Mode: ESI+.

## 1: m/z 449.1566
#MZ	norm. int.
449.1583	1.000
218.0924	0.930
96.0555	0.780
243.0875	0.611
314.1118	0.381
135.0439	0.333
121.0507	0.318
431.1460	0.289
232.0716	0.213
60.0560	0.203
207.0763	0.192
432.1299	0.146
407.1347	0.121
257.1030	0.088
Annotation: Ion C22H21N6O5+, likely [M+H]+ of C22H20N6O5; structure open. tR 3.7 min.

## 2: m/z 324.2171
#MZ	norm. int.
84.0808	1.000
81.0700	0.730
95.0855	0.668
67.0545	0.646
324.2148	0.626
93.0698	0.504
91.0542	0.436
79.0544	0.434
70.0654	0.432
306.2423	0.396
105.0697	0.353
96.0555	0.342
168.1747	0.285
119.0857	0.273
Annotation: Ion formula C18H30NO4+; adduct and structure open. tR 3.7 min.

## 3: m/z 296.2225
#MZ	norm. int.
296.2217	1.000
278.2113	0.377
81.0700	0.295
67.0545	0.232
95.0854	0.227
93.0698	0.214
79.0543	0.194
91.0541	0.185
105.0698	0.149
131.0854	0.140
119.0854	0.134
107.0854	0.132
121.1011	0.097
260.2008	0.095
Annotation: Ion formula C17H30NO3+; adduct and structure open. tR 3.7 min.

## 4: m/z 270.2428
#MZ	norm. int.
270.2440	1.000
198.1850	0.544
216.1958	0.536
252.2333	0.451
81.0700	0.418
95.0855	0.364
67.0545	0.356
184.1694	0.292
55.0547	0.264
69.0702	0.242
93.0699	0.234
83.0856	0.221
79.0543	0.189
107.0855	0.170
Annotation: Ion formula C16H32NO2+; adduct and structure open. tR 3.7 min.

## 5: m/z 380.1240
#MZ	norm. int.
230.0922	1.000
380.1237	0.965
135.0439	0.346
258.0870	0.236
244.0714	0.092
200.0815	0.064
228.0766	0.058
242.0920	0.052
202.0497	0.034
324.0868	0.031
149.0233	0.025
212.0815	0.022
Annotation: Ion C20H18N3O5+, likely [M+H]+ of C20H17N3O5; structure open. tR 3.7 min.

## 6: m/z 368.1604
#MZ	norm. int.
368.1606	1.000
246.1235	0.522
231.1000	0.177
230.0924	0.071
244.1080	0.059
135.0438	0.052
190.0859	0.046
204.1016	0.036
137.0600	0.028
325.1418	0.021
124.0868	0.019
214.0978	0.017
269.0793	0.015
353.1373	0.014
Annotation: Ion C20H22N3O4+, likely [M+H]+ of C20H21N3O4; structure open. Likely class: Benzodioxoles. tR 3.7 min.

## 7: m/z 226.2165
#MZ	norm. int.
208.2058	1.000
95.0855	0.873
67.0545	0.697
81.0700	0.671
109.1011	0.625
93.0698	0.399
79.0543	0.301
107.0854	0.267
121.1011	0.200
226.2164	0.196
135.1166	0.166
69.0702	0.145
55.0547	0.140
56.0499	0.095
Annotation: Ion C14H28NO+, likely [M+H]+ of C14H27NO; structure open. tR 3.7 min.

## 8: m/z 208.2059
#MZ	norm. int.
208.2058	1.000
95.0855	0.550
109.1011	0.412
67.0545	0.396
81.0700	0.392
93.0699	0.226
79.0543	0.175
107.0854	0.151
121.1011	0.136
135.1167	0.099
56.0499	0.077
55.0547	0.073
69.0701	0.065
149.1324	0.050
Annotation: Ion formula C14H26N+; adduct and structure open. May be an in-source fragment of scan 7. tR 3.7 min.

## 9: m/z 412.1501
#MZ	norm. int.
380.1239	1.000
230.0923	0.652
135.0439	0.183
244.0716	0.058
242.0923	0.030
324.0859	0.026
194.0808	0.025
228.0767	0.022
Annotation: Level 4: C21H21N3O6 | [M+H]+. tR 3.7 min.

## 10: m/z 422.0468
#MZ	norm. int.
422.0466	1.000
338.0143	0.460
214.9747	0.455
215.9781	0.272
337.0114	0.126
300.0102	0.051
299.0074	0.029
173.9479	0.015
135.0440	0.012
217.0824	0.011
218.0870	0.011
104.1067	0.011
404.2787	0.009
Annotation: No annotation. tR 3.7 min.

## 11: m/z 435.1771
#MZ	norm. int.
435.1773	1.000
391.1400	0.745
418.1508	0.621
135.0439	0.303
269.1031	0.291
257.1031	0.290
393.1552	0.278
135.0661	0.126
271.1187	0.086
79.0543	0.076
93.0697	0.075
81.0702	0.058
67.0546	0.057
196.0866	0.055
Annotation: Ion formula C22H23N6O4+; adduct and structure open. tR 3.7 min.

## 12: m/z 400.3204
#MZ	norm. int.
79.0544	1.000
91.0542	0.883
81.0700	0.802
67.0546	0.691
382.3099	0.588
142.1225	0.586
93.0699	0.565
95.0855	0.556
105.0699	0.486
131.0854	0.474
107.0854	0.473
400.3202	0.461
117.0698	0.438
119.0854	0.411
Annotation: Ion formula C26H42NO2+; adduct and structure open. tR 3.8 min.

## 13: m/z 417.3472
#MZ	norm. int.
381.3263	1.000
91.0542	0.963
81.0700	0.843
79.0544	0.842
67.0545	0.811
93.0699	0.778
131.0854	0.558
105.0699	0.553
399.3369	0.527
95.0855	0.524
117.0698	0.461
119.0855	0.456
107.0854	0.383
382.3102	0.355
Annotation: Best ion formula, uncertain: C26H45N2O2+. tR 3.8 min.

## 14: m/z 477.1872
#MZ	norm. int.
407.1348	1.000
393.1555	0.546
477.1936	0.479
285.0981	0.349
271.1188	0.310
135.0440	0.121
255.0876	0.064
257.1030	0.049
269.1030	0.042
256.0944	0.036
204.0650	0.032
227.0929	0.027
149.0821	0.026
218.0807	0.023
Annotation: No confident match or formula. tR 3.8 min.

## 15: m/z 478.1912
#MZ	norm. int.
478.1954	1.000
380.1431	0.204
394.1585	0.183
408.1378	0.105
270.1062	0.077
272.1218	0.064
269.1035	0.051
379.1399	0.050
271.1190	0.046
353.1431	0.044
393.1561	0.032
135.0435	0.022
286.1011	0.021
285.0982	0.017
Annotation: No confident match or formula. tR 3.8 min.

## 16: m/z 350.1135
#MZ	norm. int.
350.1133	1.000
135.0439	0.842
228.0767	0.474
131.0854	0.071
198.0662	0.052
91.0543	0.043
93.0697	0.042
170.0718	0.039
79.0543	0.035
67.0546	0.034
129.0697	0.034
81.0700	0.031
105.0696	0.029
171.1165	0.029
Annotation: Ion C19H16N3O4+, likely [M+H]+ of C19H15N3O4; structure open. tR 3.9 min.

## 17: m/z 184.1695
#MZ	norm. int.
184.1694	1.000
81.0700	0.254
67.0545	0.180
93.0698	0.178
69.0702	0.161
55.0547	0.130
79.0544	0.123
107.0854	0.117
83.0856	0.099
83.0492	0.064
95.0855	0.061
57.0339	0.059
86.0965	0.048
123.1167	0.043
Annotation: Ion formula C11H22NO+; adduct and structure open. tR 3.9 min.

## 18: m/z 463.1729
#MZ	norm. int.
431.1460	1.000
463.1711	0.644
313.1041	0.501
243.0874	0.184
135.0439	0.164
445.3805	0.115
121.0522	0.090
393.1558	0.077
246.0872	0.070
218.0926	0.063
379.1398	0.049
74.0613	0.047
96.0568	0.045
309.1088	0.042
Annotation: No confident match or formula. tR 3.9 min.

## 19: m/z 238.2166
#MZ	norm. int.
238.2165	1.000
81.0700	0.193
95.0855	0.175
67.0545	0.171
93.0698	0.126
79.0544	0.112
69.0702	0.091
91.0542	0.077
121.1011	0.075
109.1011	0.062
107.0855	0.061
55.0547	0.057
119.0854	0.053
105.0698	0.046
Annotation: Ion formula C15H28NO+; adduct and structure open. tR 3.9 min.

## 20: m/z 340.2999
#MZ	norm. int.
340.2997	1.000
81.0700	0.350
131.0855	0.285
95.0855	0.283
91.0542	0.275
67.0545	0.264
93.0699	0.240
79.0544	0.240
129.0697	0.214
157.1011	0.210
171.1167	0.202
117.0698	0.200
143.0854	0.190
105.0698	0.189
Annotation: Best ion formula, uncertain: C24H38N+. tR 3.9 min.

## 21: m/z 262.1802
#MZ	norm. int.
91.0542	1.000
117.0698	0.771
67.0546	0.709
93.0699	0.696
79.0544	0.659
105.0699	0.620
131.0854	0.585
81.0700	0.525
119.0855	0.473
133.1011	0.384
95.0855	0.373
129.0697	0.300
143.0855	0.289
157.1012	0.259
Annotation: Ion formula C16H24NO2+; adduct and structure open. tR 3.9 min.

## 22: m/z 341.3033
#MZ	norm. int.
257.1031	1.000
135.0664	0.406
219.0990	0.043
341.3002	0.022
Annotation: Unassigned. tR 3.9 min.

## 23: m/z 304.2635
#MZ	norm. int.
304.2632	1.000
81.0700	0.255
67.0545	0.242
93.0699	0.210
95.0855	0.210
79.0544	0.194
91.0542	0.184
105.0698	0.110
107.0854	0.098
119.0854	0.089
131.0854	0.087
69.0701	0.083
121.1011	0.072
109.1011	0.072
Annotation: Ion formula C20H34NO+; adduct and structure open. tR 3.9 min.

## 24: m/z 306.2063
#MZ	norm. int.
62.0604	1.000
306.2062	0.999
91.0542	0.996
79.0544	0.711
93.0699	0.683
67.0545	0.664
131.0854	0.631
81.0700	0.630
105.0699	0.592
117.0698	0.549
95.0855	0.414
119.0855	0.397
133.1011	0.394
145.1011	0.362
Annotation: Ion formula C18H28NO3+; adduct and structure open. tR 3.9 min.

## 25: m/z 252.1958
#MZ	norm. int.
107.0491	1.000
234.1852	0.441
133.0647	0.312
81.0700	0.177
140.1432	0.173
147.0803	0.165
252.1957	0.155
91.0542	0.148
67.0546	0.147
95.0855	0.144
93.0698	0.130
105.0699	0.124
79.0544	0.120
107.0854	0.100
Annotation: Ion formula C15H26NO2+; adduct and structure open. tR 3.9 min.

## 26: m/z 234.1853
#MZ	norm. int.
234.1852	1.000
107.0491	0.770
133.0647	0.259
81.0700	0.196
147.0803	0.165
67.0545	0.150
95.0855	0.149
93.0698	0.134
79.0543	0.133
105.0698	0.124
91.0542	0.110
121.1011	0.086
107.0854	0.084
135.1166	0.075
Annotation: Ion formula C15H24NO+; adduct and structure open. May be an in-source fragment of scan 25. tR 3.9 min.

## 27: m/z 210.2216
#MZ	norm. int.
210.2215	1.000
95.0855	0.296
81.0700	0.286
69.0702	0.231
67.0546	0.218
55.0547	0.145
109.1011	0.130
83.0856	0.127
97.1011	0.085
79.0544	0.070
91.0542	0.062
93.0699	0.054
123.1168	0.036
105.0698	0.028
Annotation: Ion formula C14H28N+; adduct and structure open. tR 4.0 min.

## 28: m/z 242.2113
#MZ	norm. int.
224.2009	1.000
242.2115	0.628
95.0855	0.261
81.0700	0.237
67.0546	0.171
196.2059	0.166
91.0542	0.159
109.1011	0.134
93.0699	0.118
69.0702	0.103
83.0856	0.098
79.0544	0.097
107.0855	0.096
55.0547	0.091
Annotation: Ion formula C14H28NO2+; adduct and structure open. tR 4.0 min.

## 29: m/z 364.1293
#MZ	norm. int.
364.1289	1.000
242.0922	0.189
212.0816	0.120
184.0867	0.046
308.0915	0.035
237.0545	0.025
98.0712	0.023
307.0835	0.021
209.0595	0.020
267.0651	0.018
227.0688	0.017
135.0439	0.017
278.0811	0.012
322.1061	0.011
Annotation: Ion C20H18N3O4+, likely [M+H]+ of C20H17N3O4; structure open. Likely class: Benzodioxoles. tR 4.0 min.

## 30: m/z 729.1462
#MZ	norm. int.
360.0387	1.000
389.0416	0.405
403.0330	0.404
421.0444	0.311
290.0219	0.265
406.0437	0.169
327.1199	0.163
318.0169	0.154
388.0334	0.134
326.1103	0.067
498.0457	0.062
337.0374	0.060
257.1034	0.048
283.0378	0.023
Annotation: Not annotated. tR 4.0 min.

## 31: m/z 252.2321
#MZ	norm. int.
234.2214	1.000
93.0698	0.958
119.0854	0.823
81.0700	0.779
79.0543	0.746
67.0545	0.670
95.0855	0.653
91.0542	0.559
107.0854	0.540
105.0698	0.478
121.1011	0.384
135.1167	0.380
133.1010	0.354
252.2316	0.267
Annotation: Ion formula C16H30NO+; adduct and structure open. tR 4.0 min.

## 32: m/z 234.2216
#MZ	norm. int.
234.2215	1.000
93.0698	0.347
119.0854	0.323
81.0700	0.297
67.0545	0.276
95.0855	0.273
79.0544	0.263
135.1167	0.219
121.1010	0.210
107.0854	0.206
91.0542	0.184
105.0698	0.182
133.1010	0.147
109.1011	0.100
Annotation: Ion formula C16H28N+; adduct and structure open. tR 4.0 min.

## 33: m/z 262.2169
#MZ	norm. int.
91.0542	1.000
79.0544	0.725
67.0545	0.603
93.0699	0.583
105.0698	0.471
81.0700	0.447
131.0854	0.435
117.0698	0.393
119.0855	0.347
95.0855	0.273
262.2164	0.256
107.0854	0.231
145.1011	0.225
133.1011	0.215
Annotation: Ion formula C17H28NO+; adduct and structure open. tR 4.0 min.

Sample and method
Source given for the study: environmental samples
Mass spectrometer: Q Exactive
Sample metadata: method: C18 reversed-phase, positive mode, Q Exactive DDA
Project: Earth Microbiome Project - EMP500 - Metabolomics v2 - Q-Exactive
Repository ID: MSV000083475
